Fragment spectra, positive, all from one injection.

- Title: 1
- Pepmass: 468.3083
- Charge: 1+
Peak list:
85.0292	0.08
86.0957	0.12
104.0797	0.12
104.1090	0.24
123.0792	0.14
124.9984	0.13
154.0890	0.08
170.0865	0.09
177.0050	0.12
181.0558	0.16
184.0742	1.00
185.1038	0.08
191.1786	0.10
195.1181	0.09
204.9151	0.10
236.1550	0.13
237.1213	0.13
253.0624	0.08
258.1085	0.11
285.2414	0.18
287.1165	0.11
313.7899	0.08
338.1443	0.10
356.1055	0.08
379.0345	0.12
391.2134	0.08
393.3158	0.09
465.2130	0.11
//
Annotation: The ion is C22H47NO7P+. Confidence 0.99. Observed at 348 s.
Annotated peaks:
  85.0292 C4H5O2+
  86.0957 C5H12N+
  184.0742 C5H15NO4P+
  191.1786 C14H23+
  236.1550 C18H20+•
  285.2414 C17H33O3+ (C5H14NO4P lost)

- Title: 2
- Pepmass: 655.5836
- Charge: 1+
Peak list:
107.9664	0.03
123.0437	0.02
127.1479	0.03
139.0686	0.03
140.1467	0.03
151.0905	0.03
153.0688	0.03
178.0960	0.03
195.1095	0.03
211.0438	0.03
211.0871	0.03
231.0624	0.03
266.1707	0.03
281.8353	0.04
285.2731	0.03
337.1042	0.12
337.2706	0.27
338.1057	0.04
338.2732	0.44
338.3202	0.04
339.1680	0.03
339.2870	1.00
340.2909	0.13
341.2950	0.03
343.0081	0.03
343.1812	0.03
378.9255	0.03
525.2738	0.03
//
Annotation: The ion is C38H80NaO6+. Confidence 0.91. Observed at 486 s.
Annotated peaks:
  339.2870 C19H40NaO3+

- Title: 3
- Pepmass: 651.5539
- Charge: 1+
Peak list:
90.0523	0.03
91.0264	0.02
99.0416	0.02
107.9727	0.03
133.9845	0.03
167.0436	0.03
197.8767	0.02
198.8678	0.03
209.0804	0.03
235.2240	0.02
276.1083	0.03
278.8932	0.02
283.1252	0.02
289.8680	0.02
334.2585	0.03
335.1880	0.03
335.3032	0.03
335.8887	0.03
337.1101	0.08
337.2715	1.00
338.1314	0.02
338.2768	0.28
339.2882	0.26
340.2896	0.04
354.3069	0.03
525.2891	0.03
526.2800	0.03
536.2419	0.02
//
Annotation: The ion is C38H76NaO6+. Confidence 0.95. Observed at 487 s.
Annotated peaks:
  337.2715 C19H38NaO3+

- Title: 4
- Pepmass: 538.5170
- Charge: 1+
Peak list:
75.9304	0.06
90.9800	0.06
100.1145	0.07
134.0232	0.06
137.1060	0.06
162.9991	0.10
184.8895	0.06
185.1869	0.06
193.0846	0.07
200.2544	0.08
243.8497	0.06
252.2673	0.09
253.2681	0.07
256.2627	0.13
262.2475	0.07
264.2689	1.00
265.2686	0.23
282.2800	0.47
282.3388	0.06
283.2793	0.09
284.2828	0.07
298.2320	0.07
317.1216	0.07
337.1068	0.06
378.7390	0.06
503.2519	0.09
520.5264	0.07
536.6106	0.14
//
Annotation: ceramide; Cer 18:1;O2/16:0; C34H67NO3; [M+H]+. Observed at 662 s.
Annotated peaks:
  252.2673 C17H34N+
  256.2627 C16H34NO+
  264.2689 C18H34N+
  282.2800 C18H36NO+

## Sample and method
Source given for the study: Porites
MS platform: maXis
Method: maXis QTOF
Project: Coral Interface Metabolomics
Accession: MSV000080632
